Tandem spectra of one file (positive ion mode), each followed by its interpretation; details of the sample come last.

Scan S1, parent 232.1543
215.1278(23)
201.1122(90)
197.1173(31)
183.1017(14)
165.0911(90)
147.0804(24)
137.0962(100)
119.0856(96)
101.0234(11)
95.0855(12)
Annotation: Ion formula C11H22NO4+; adduct and structure open. Confidence 1.00. Retention time: 569 s.
Peak formulas, by exact mass: m/z 215.1278 C11H19O4+ (loss of NH3); m/z 201.1122 C10H17O4+ (loss of CH5N); m/z 197.1173 C11H17O3+ (loss of H2O + NH3); m/z 183.1017 C10H15O3+ (loss of CH7NO); m/z 165.0911 C10H13O2+ (loss of CH9NO2); m/z 147.0804 C10H11O+ (loss of CH11NO3); m/z 137.0962 C9H13O+ (loss of C2H9NO3); m/z 119.0856 C9H11+; m/z 101.0234 C4H5O3+; m/z 95.0855 C7H11+

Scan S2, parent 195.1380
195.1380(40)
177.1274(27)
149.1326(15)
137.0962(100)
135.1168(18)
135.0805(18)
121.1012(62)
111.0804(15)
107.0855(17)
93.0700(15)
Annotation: Ion formula C12H19O2+; adduct and structure open. Confidence 1.00. Retention time: 570 s.
Peak formulas, by exact mass: m/z 195.1380 C12H19O2+ precursor; m/z 177.1274 C12H17O+ (loss of H2O); m/z 149.1326 C11H17+ (loss of CH2O2); m/z 137.0962 C9H13O+ (loss of C3H6O); m/z 135.1168 C10H15+ (loss of C2H4O2); m/z 135.0805 C9H11O+ (loss of C3H8O); m/z 121.1012 C9H13+ (loss of C3H6O2); m/z 111.0804 C7H11O+ (loss of C5H8O); m/z 107.0855 C8H11+ (loss of C4H8O2); m/z 93.0700 C7H9+

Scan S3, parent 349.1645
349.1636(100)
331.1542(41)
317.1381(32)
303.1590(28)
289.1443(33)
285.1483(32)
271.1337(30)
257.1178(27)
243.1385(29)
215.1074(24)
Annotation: Ion formula C19H25O6+; adduct and structure open. Confidence 0.99. Retention time: 570 s.
Peak formulas, by exact mass: m/z 349.1636 C19H25O6+ precursor; m/z 331.1542 C19H23O5+ (loss of H2O); m/z 317.1381 C18H21O5+ (loss of CH4O); m/z 303.1590 C18H23O4+ (loss of CH2O2); m/z 289.1443 C17H21O4+ (loss of C2H4O2); m/z 285.1483 C18H21O3+ (loss of CH2O2 + H2O); m/z 271.1337 C17H19O3+ (loss of C2H6O3); m/z 257.1178 C16H17O3+ (loss of C3H8O3); m/z 243.1385 C16H19O2+; m/z 215.1074 C14H15O2+

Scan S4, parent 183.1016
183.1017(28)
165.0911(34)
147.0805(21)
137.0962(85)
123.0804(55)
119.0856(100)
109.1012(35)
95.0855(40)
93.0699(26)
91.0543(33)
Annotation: Ion formula C10H15O3+; adduct and structure open. Confidence 1.00. Retention time: 571 s.
Peak formulas, by exact mass: m/z 183.1017 C10H15O3+ precursor; m/z 165.0911 C10H13O2+ (loss of H2O); m/z 147.0805 C10H11O+ (loss of 2 H2O); m/z 137.0962 C9H13O+ (loss of CH2O2); m/z 123.0804 C8H11O+ (loss of C2H4O2); m/z 119.0856 C9H11+ (loss of CH2O2 + H2O); m/z 109.1012 C8H13+ (loss of C2H2O3); m/z 95.0855 C7H11+ (loss of C3H4O3); m/z 93.0699 C7H9+ (loss of C3H6O3); m/z 91.0543 C7H7+ (loss of C3H8O3)

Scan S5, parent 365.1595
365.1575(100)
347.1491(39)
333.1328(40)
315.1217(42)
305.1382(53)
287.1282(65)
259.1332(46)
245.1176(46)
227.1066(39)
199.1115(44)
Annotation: Ion C19H25O7+, likely [M+H]+ of C19H24O7; structure open. Confidence 0.85. Retention time: 572 s.
Peak formulas, by exact mass: m/z 365.1575 C19H25O7+ precursor; m/z 347.1491 C19H23O6+ (loss of H2O); m/z 333.1328 C18H21O6+ (loss of CH4O); m/z 315.1217 C18H19O5+ (loss of CH6O2); m/z 305.1382 C17H21O5+ (loss of C2H4O2); m/z 287.1282 C17H19O4+ (loss of C2H6O3); m/z 259.1332 C16H19O3+; m/z 245.1176 C15H17O3+; m/z 227.1066 C15H15O2+; m/z 199.1115 C14H15O+

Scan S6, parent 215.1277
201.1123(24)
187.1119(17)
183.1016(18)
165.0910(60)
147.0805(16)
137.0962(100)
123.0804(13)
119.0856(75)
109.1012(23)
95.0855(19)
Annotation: Ion formula C11H19O4+; adduct and structure open. Confidence 1.00. Retention time: 575 s.
Peak formulas, by exact mass: m/z 201.1123 C10H17O4+ (loss of CH2); m/z 183.1016 C10H15O3+ (loss of CH4O); m/z 165.0910 C10H13O2+ (loss of CH6O2); m/z 147.0805 C10H11O+ (loss of CH8O3); m/z 137.0962 C9H13O+ (loss of C2H6O3); m/z 123.0804 C8H11O+ (loss of C3H8O3); m/z 119.0856 C9H11+ (loss of C2H8O4); m/z 109.1012 C8H13+; m/z 95.0855 C7H11+

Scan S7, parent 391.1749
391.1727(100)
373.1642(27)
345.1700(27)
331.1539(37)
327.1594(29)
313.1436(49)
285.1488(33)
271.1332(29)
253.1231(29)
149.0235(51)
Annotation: No confident match or formula. Retention time: 576 s.

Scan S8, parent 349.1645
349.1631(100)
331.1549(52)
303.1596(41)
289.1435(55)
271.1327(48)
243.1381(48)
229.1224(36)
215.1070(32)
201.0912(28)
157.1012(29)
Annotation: Ion C19H25O6+, likely [M+H]+ of C19H24O6; structure open. Confidence 0.70. Retention time: 576 s.
Peak formulas, by exact mass: m/z 349.1631 C19H25O6+ precursor; m/z 331.1549 C19H23O5+ (loss of H2O); m/z 303.1596 C18H23O4+ (loss of CH2O2); m/z 289.1435 C17H21O4+ (loss of C2H4O2); m/z 271.1327 C17H19O3+ (loss of C2H6O3); m/z 243.1381 C16H19O2+; m/z 229.1224 C15H17O2+; m/z 215.1070 C14H15O2+; m/z 201.0912 C13H13O2+; m/z 157.1012 C12H13+

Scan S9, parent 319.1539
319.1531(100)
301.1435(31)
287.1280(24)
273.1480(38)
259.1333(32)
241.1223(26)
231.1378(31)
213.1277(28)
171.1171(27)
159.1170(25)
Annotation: Ion formula C18H23O5+; adduct and structure open. Confidence 0.99. Retention time: 576 s.
Peak formulas, by exact mass: m/z 319.1531 C18H23O5+ precursor; m/z 301.1435 C18H21O4+ (loss of H2O); m/z 287.1280 C17H19O4+ (loss of CH4O); m/z 273.1480 C17H21O3+ (loss of CH2O2); m/z 259.1333 C16H19O3+ (loss of C2H4O2); m/z 241.1223 C16H17O2+ (loss of C2H6O3); m/z 231.1378 C15H19O2+ (loss of C3H4O3); m/z 213.1277 C15H17O+; m/z 171.1171 C13H15+; m/z 159.1170 C12H15+

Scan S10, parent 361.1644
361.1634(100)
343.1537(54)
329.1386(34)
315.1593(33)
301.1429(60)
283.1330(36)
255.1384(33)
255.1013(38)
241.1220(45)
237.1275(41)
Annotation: Ion C20H25O6+, likely [M+H]+ of C20H24O6; structure open. Confidence 0.86. Retention time: 577 s.
Peak formulas, by exact mass: m/z 361.1634 C20H25O6+ precursor; m/z 343.1537 C20H23O5+ (loss of H2O); m/z 329.1386 C19H21O5+ (loss of CH4O); m/z 315.1593 C19H23O4+ (loss of CH2O2); m/z 301.1429 C18H21O4+ (loss of C2H4O2); m/z 283.1330 C18H19O3+ (loss of C2H6O3); m/z 255.1384 C17H19O2+; m/z 255.1013 C16H15O3+; m/z 241.1220 C16H17O2+; m/z 237.1275 C17H17O+

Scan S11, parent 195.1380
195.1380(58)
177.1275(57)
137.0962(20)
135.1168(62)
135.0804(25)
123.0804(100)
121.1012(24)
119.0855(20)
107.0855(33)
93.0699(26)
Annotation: Ion formula C12H19O2+; adduct and structure open. Confidence 1.00. Retention time: 578 s.
Peak formulas, by exact mass: m/z 195.1380 C12H19O2+ precursor; m/z 177.1275 C12H17O+ (loss of H2O); m/z 137.0962 C9H13O+ (loss of C3H6O); m/z 135.1168 C10H15+ (loss of C2H4O2); m/z 135.0804 C9H11O+ (loss of C3H8O); m/z 123.0804 C8H11O+ (loss of C4H8O); m/z 121.1012 C9H13+ (loss of C3H6O2); m/z 119.0855 C9H11+ (loss of C3H8O2); m/z 107.0855 C8H11+ (loss of C4H8O2); m/z 93.0699 C7H9+

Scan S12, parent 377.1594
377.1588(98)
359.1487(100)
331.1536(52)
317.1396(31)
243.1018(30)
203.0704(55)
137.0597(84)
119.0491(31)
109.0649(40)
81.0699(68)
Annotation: Ion formula C20H25O7+; adduct and structure open. Confidence 1.00. Retention time: 580 s.
Peak formulas, by exact mass: m/z 377.1588 C20H25O7+ precursor; m/z 359.1487 C20H23O6+ (loss of H2O); m/z 331.1536 C19H23O5+ (loss of CH2O2); m/z 243.1018 C15H15O3+; m/z 203.0704 C12H11O3+; m/z 137.0597 C8H9O2+; m/z 119.0491 C8H7O+; m/z 109.0649 C7H9O+; m/z 81.0699 C6H9+

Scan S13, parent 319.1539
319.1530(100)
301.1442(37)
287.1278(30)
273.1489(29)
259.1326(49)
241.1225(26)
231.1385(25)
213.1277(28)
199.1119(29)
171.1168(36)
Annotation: Ion formula C18H23O5+; adduct and structure open. Confidence 1.00. Retention time: 583 s.
Peak formulas, by exact mass: m/z 319.1530 C18H23O5+ precursor; m/z 301.1442 C18H21O4+ (loss of H2O); m/z 287.1278 C17H19O4+ (loss of CH4O); m/z 273.1489 C17H21O3+ (loss of CH2O2); m/z 259.1326 C16H19O3+ (loss of C2H4O2); m/z 241.1225 C16H17O2+ (loss of C2H6O3); m/z 231.1385 C15H19O2+ (loss of C3H4O3); m/z 213.1277 C15H17O+; m/z 199.1119 C14H15O+; m/z 171.1168 C13H15+

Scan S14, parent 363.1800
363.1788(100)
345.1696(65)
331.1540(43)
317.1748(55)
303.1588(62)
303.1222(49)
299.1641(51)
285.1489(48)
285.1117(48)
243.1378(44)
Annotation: Ion C20H27O6+, likely [M+H]+ of C20H26O6; structure open. Confidence 0.92. Retention time: 584 s.
Peak formulas, by exact mass: m/z 363.1788 C20H27O6+ precursor; m/z 345.1696 C20H25O5+ (loss of H2O); m/z 331.1540 C19H23O5+ (loss of CH4O); m/z 317.1748 C19H25O4+ (loss of CH2O2); m/z 303.1588 C18H23O4+ (loss of C2H4O2); m/z 303.1222 C17H19O5+ (loss of C3H8O); m/z 299.1641 C19H23O3+ (loss of CH2O2 + H2O); m/z 285.1489 C18H21O3+ (loss of C2H6O3); m/z 285.1117 C17H17O4+ (loss of C3H10O2); m/z 243.1378 C16H19O2+

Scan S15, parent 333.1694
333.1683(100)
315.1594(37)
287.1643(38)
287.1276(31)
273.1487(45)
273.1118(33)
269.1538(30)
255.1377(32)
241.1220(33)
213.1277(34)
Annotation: Ion formula C19H25O5+; adduct and structure open. Confidence 1.00. Retention time: 585 s.
Peak formulas, by exact mass: m/z 333.1683 C19H25O5+ precursor; m/z 315.1594 C19H23O4+ (loss of H2O); m/z 287.1643 C18H23O3+ (loss of CH2O2); m/z 287.1276 C17H19O4+ (loss of C2H6O); m/z 273.1487 C17H21O3+ (loss of C2H4O2); m/z 273.1118 C16H17O4+ (loss of C3H8O); m/z 269.1538 C18H21O2+ (loss of CH2O2 + H2O); m/z 255.1377 C17H19O2+ (loss of C2H6O3); m/z 241.1220 C16H17O2+ (loss of C3H8O3); m/z 213.1277 C15H17O+

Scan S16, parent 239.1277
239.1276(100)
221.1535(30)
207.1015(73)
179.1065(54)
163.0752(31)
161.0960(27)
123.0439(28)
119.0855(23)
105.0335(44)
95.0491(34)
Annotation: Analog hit: Methyl jasmonate | CCC=CCC1C(=O)CCC1CC(=O)OC | [M+H]+ | delta +13.9793 | +O -H2. Likely C13H18O4, observed as [M+H]+. The scaffold is a hypothesis. Retention time: 586 s.
Peak formulas, by exact mass: m/z 239.1276 C13H19O4+ precursor; m/z 207.1015 C12H15O3+ (loss of CH4O); m/z 179.1065 C11H15O2+ (loss of C2H4O2); m/z 163.0752 C10H11O2+ (loss of C3H8O2); m/z 161.0960 C11H13O+ (loss of C2H6O3); m/z 123.0439 C7H7O2+; m/z 119.0855 C9H11+; m/z 105.0335 C7H5O+; m/z 95.0491 C6H7O+

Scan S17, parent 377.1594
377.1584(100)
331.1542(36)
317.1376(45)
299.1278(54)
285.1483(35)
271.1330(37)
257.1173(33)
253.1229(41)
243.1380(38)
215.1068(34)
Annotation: Ion formula C20H25O7+; adduct and structure open. Confidence 1.00. Retention time: 587 s.
Peak formulas, by exact mass: m/z 377.1584 C20H25O7+ precursor; m/z 331.1542 C19H23O5+ (loss of CH2O2); m/z 317.1376 C18H21O5+ (loss of C2H4O2); m/z 299.1278 C18H19O4+ (loss of C2H6O3); m/z 285.1483 C18H21O3+ (loss of C2H4O4); m/z 271.1330 C17H19O3+; m/z 257.1173 C16H17O3+; m/z 253.1229 C17H17O2+; m/z 243.1380 C16H19O2+; m/z 215.1068 C14H15O2+

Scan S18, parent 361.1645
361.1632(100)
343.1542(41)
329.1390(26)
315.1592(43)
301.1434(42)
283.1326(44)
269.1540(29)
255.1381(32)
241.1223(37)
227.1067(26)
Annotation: Ion C20H25O6+, likely [M+H]+ of C20H24O6; structure open. Confidence 0.82. Retention time: 587 s.
Peak formulas, by exact mass: m/z 361.1632 C20H25O6+ precursor; m/z 343.1542 C20H23O5+ (loss of H2O); m/z 329.1390 C19H21O5+ (loss of CH4O); m/z 315.1592 C19H23O4+ (loss of CH2O2); m/z 301.1434 C18H21O4+ (loss of C2H4O2); m/z 283.1326 C18H19O3+ (loss of C2H6O3); m/z 269.1540 C18H21O2+ (loss of C2H4O4); m/z 255.1381 C17H19O2+; m/z 241.1223 C16H17O2+; m/z 227.1067 C15H15O2+

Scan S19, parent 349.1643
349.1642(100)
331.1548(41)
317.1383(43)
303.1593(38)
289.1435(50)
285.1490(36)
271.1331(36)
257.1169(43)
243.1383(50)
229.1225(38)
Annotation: Ion formula C19H25O6+; adduct and structure open. Confidence 1.00. Retention time: 588 s.
Peak formulas, by exact mass: m/z 349.1642 C19H25O6+ precursor; m/z 331.1548 C19H23O5+ (loss of H2O); m/z 317.1383 C18H21O5+ (loss of CH4O); m/z 303.1593 C18H23O4+ (loss of CH2O2); m/z 289.1435 C17H21O4+ (loss of C2H4O2); m/z 285.1490 C18H21O3+ (loss of CH2O2 + H2O); m/z 271.1331 C17H19O3+ (loss of C2H6O3); m/z 257.1169 C16H17O3+ (loss of C3H8O3); m/z 243.1383 C16H19O2+; m/z 229.1225 C15H17O2+

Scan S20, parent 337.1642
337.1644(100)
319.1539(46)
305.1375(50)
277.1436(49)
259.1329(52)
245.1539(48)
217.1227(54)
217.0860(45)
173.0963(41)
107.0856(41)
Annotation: Ion formula C18H25O6+; adduct and structure open. Confidence 1.00. Retention time: 589 s.
Peak formulas, by exact mass: m/z 337.1644 C18H25O6+ precursor; m/z 319.1539 C18H23O5+ (loss of H2O); m/z 305.1375 C17H21O5+ (loss of CH4O); m/z 277.1436 C16H21O4+ (loss of C2H4O2); m/z 259.1329 C16H19O3+ (loss of C2H6O3); m/z 245.1539 C16H21O2+ (loss of C2H4O4); m/z 217.1227 C14H17O2+; m/z 217.0860 C13H13O3+; m/z 173.0963 C12H13O+; m/z 107.0856 C8H11+

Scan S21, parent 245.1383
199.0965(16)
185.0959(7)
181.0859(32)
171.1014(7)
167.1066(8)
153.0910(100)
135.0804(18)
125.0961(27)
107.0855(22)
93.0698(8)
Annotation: Ion C12H21O5+, likely [M+H]+ of C12H20O5; structure open. Confidence 0.97. Retention time: 589 s.
Peak formulas, by exact mass: m/z 199.0965 C10H15O4+ (loss of C2H6O); m/z 181.0859 C10H13O3+ (loss of C2H8O2); m/z 171.1014 C9H15O3+ (loss of C3H6O2); m/z 167.1066 C10H15O2+ (loss of C2H6O3); m/z 153.0910 C9H13O2+ (loss of C3H8O3); m/z 135.0804 C9H11O+; m/z 125.0961 C8H13O+; m/z 107.0855 C8H11+; m/z 93.0698 C7H9+

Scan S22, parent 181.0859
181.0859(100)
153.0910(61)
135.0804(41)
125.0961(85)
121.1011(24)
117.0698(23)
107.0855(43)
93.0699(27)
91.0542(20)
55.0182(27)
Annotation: Ion formula C10H13O3+; adduct and structure open. Confidence 1.00. Retention time: 590 s.
Peak formulas, by exact mass: m/z 181.0859 C10H13O3+ precursor; m/z 153.0910 C9H13O2+ (loss of CO); m/z 135.0804 C9H11O+ (loss of CH2O2); m/z 125.0961 C8H13O+ (loss of C2O2); m/z 117.0698 C9H9+ (loss of CH2O2 + H2O); m/z 107.0855 C8H11+ (loss of C2H2O3); m/z 93.0699 C7H9+ (loss of C3H4O3); m/z 91.0542 C7H7+ (loss of C3H6O3); m/z 55.0182 C3H3O+

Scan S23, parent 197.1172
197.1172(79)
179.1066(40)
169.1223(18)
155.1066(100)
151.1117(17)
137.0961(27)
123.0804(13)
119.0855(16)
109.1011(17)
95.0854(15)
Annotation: Ion formula C11H17O3+; adduct and structure open. Confidence 1.00. Retention time: 592 s.
Peak formulas, by exact mass: m/z 197.1172 C11H17O3+ precursor; m/z 179.1066 C11H15O2+ (loss of H2O); m/z 169.1223 C10H17O2+ (loss of CO); m/z 155.1066 C9H15O2+ (loss of C2H2O); m/z 151.1117 C10H15O+ (loss of CH2O2); m/z 137.0961 C9H13O+ (loss of C2H4O2); m/z 123.0804 C8H11O+ (loss of C3H6O2); m/z 119.0855 C9H11+ (loss of C2H6O3); m/z 109.1011 C8H13+ (loss of C3H4O3); m/z 95.0854 C7H11+

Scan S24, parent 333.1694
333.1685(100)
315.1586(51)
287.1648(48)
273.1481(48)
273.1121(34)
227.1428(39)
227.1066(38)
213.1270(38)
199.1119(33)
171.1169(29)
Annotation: Ion formula C19H25O5+; adduct and structure open. Confidence 1.00. Retention time: 595 s.
Peak formulas, by exact mass: m/z 333.1685 C19H25O5+ precursor; m/z 315.1586 C19H23O4+ (loss of H2O); m/z 287.1648 C18H23O3+ (loss of CH2O2); m/z 273.1481 C17H21O3+ (loss of C2H4O2); m/z 273.1121 C16H17O4+ (loss of C3H8O); m/z 227.1428 C16H19O+; m/z 227.1066 C15H15O2+; m/z 213.1270 C15H17O+; m/z 199.1119 C14H15O+; m/z 171.1169 C13H15+

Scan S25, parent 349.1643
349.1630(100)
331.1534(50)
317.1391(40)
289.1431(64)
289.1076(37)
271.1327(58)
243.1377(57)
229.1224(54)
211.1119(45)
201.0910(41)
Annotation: Ion formula C19H25O6+; adduct and structure open. Confidence 1.00. Retention time: 595 s.
Peak formulas, by exact mass: m/z 349.1630 C19H25O6+ precursor; m/z 331.1534 C19H23O5+ (loss of H2O); m/z 317.1391 C18H21O5+ (loss of CH4O); m/z 289.1431 C17H21O4+ (loss of C2H4O2); m/z 289.1076 C16H17O5+ (loss of C3H8O); m/z 271.1327 C17H19O3+ (loss of C2H6O3); m/z 243.1377 C16H19O2+; m/z 229.1224 C15H17O2+; m/z 211.1119 C15H15O+; m/z 201.0910 C13H13O2+

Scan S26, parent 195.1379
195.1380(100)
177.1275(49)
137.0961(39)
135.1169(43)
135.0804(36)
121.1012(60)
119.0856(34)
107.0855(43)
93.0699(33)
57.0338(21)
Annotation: Ion formula C12H19O2+; adduct and structure open. Confidence 1.00. Retention time: 598 s.
Peak formulas, by exact mass: m/z 195.1380 C12H19O2+ precursor; m/z 177.1275 C12H17O+ (loss of H2O); m/z 137.0961 C9H13O+ (loss of C3H6O); m/z 135.1169 C10H15+ (loss of C2H4O2); m/z 135.0804 C9H11O+ (loss of C3H8O); m/z 121.1012 C9H13+ (loss of C3H6O2); m/z 119.0856 C9H11+ (loss of C3H8O2); m/z 107.0855 C8H11+ (loss of C4H8O2); m/z 93.0699 C7H9+; m/z 57.0338 C3H5O+

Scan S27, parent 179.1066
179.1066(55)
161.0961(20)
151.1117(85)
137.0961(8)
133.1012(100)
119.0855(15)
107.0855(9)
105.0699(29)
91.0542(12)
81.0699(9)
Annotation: Ion formula C11H15O2+; adduct and structure open. Confidence 1.00. Retention time: 598 s.
Peak formulas, by exact mass: m/z 179.1066 C11H15O2+ precursor; m/z 161.0961 C11H13O+ (loss of H2O); m/z 151.1117 C10H15O+ (loss of CO); m/z 137.0961 C9H13O+ (loss of C2H2O); m/z 133.1012 C10H13+ (loss of CH2O2); m/z 119.0855 C9H11+ (loss of C2H4O2); m/z 107.0855 C8H11+ (loss of C3H4O2); m/z 105.0699 C8H9+ (loss of C3H6O2); m/z 91.0542 C7H7+ (loss of C4H8O2); m/z 81.0699 C6H9+ (loss of C5H6O2)

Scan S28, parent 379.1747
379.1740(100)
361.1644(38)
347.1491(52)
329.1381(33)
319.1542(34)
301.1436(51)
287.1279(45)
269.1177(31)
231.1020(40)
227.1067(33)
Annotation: Ion C20H27O7+, likely [M+H]+ of C20H26O7; structure open. Confidence 0.94. Retention time: 599 s.
Peak formulas, by exact mass: m/z 379.1740 C20H27O7+ precursor; m/z 361.1644 C20H25O6+ (loss of H2O); m/z 347.1491 C19H23O6+ (loss of CH4O); m/z 329.1381 C19H21O5+ (loss of CH6O2); m/z 319.1542 C18H23O5+ (loss of C2H4O2); m/z 301.1436 C18H21O4+ (loss of C2H6O3); m/z 287.1279 C17H19O4+ (loss of C3H8O3); m/z 269.1177 C17H17O3+; m/z 231.1020 C14H15O3+; m/z 227.1067 C15H15O2+

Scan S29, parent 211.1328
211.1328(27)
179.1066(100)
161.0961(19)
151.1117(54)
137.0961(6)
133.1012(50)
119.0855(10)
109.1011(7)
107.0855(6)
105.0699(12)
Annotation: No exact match. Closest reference: Methyl jasmonate, CCC=CCC1C(=O)CCC1CC(=O)OC ([M+H]+ 225.1485), shifted by -14.0157 (-CH2). So [M+H]+ of C12H18O3. Likely change: one CH2 fewer (demethylated form or lower homolog). Treat the relationship as a lead only. Retention time: 601 s.
Peak formulas, by exact mass: m/z 211.1328 C12H19O3+ precursor; m/z 179.1066 C11H15O2+ (loss of CH4O); m/z 161.0961 C11H13O+ (loss of CH6O2); m/z 151.1117 C10H15O+ (loss of C2H4O2); m/z 137.0961 C9H13O+ (loss of C3H6O2); m/z 133.1012 C10H13+ (loss of C2H6O3); m/z 119.0855 C9H11+ (loss of C3H8O3); m/z 109.1011 C8H13+; m/z 107.0855 C8H11+; m/z 105.0699 C8H9+

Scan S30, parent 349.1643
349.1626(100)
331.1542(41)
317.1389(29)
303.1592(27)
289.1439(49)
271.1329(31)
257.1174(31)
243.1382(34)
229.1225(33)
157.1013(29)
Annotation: Ion formula C19H25O6+; adduct and structure open. Confidence 1.00. Retention time: 601 s.
Peak formulas, by exact mass: m/z 349.1626 C19H25O6+ precursor; m/z 331.1542 C19H23O5+ (loss of H2O); m/z 317.1389 C18H21O5+ (loss of CH4O); m/z 303.1592 C18H23O4+ (loss of CH2O2); m/z 289.1439 C17H21O4+ (loss of C2H4O2); m/z 271.1329 C17H19O3+ (loss of C2H6O3); m/z 257.1174 C16H17O3+ (loss of C3H8O3); m/z 243.1382 C16H19O2+; m/z 229.1225 C15H17O2+; m/z 157.1013 C12H13+

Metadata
Listed for the study as a whole: Synechococcus, environmental samples
Instrument: Q Exactive
Preparation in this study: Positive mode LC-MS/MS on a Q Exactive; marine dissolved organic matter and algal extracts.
Method: positive mode MS/MS, Q Exactive
Data set: DOM Interlab-LCMS 2021 - lab22
Repository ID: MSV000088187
